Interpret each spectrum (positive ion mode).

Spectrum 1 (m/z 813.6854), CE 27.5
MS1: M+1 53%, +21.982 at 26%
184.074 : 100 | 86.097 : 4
Likely formula C47H93N2O6P ([M+H]+, ion C47H94N2O6P+). Likely class: Sphingolipids. Confidence 0.99. Retention time: 930 s.
Peaks:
184.074 = C5H15NO4P+

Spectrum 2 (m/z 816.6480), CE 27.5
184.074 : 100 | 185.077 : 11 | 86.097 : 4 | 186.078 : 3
Likely formula C46H90NO8P ([M+H]+, ion C46H91NO8P+). Likely class: Glycerophospholipids. Confidence 1.00. Retention time: 930 s.
Peaks:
184.074 = C5H15NO4P+

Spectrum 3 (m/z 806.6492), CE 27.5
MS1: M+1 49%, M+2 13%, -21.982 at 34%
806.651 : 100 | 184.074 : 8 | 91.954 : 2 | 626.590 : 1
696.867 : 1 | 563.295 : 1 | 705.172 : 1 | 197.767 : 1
Unassigned. Retention time: 930 s.

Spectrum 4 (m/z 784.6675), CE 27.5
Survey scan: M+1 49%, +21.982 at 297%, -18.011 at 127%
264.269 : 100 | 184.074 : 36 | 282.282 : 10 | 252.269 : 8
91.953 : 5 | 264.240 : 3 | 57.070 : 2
hexosylceramide; HexCer 18:1;O2/22:0; C46H89NO8; [M+H]+. Double-bond positions are not determined. Retention time: 930 s.
Peaks:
282.282 = C18H36NO+
264.269 = C18H34N+
252.269 = C17H34N+

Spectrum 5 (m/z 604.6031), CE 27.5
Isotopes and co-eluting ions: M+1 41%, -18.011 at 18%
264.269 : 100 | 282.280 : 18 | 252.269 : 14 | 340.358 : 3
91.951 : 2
Lipid: Cer 18:1;O2/22:0 (C40H79NO3, [M+H-H2O]+). Double-bond positions are not determined. Retention time: 930 s.
Peaks:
282.280 = C18H36NO+
264.269 = C18H34N+
252.269 = C17H34N+

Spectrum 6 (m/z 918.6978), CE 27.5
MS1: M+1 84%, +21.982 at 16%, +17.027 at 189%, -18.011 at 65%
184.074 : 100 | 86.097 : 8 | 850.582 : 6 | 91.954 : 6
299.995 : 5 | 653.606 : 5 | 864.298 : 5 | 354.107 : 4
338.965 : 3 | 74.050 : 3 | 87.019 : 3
phosphatidylcholine; PC 46:6; C54H96NO8P; [M+H]+. Retention time: 931 s.
Peaks:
184.074 = C5H15NO4P+
86.097 = C5H12N+

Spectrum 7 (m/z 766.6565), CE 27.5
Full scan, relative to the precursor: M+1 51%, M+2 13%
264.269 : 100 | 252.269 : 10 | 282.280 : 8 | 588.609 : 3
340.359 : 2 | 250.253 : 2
Likely formula C46H89NO8 ([M+H-H2O]+, ion C46H88NO7+). Likely class: Sphingolipids. Confidence 0.99. Retention time: 933 s.
Peaks:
282.280 = C18H36NO+
264.269 = C18H34N+
252.269 = C17H34N+

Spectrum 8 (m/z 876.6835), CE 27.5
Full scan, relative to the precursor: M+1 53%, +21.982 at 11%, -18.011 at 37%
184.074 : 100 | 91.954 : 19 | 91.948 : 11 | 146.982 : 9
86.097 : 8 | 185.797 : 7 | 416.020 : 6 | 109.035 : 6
Likely formula C52H94NO7P ([M+H]+, ion C52H95NO7P+). Likely class: Glycerophospholipids. Confidence 0.91. Retention time: 934 s.
Peaks:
184.074 = C5H15NO4P+
86.097 = C5H12N+

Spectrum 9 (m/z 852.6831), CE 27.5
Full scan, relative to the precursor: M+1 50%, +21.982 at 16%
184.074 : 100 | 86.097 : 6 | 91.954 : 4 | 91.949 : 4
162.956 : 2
ether phosphatidylcholine; PC O-42:4; C50H94NO7P; [M+H]+. Retention time: 936 s.
Peaks:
184.074 = C5H15NO4P+
86.097 = C5H12N+

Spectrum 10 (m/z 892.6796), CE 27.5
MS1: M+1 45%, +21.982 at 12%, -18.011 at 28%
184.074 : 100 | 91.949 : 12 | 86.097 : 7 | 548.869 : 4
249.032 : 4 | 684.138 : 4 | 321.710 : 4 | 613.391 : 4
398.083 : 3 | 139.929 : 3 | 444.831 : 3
Level 3: PC 44:5 | C52H94NO8P | [M+H]+. Retention time: 936 s.
Peaks:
249.032 = C12H10O4P+
184.074 = C5H15NO4P+
86.097 = C5H12N+

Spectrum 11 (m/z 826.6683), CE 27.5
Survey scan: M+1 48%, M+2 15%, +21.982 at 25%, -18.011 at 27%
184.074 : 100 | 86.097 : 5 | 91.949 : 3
[M+H]+ of PC O-40:3, C48H92NO7P (rule-based lipid annotation). Retention time: 938 s.
Peaks:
184.074 = C5H15NO4P+
86.097 = C5H12N+

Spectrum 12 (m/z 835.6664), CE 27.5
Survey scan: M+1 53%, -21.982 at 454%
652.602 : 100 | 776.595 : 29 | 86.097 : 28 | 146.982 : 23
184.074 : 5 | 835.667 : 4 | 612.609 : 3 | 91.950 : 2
Lipid SM 42:2;O2 (C47H93N2O6P, [M+Na]+); chains and positions are not fixed. Confidence 0.96. Retention time: 941 s.
Peaks:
835.667 = C47H93N2NaO6P+ (precursor)
776.595 = C44H84NNaO6P+
146.982 = C2H5NaO4P+
86.097 = C5H12N+

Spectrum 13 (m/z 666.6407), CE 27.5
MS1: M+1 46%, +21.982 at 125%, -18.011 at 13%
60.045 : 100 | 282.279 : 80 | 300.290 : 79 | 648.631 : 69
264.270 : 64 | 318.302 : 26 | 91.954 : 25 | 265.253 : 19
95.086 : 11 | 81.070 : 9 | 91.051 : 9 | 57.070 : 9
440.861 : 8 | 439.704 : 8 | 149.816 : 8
Likely formula C42H83NO4 ([M+H]+, ion C42H84NO4+). Likely class: Sphingolipids. Confidence 0.97. Retention time: 945 s.
Peaks:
648.631 = C42H82NO3+
318.302 = C18H40NO3+
300.290 = C18H38NO2+
282.279 = C18H36NO+
265.253 = C18H33O+
264.270 = C18H34N+
95.086 = C7H11+
81.070 = C6H9+
60.045 = C2H6NO+
57.070 = C4H9+

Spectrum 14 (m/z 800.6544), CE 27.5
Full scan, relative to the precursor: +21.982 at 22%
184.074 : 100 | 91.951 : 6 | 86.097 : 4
Lipid: PC O-38:2 (C46H90NO7P, [M+H]+). Retention time: 945 s.
Peaks:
184.074 = C5H15NO4P+
86.097 = C5H12N+

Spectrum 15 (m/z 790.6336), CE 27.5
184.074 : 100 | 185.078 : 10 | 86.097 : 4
The ion is C44H89NO8P+. Likely class: Glycerophospholipids. Confidence 1.00. Retention time: 945 s.
Peaks:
184.074 = C5H15NO4P+

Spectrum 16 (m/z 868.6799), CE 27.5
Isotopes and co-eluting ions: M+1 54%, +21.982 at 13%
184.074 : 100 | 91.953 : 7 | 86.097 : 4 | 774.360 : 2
Lipid: PC 42:3 (C50H94NO8P, [M+H]+). Retention time: 947 s.
Peaks:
184.074 = C5H15NO4P+

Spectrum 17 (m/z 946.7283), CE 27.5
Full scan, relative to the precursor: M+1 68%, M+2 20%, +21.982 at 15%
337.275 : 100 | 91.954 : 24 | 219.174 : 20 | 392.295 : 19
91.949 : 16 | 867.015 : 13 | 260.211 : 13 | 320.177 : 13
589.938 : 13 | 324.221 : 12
No confident match or formula. Retention time: 948 s.

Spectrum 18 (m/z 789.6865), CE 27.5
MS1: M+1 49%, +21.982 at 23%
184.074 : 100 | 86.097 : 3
Likely formula C45H93N2O6P ([M+H]+, ion C45H94N2O6P+). Likely class: Sphingolipids. Confidence 0.92. Retention time: 949 s.
Peaks:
184.074 = C5H15NO4P+

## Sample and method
Organism: Mus musculus
Instrument: Thermo Q Exactive Orbitrap
Study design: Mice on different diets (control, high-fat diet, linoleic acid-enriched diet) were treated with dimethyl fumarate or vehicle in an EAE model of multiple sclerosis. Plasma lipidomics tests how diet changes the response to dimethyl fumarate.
Sample: medium: control diet; material: blood plasma; treatment: dimethyl fumarate; diet: ctrl; chromatography: Reversed phase; Thermo Acclaim C30 (150 x 2.1mm,3um)
Data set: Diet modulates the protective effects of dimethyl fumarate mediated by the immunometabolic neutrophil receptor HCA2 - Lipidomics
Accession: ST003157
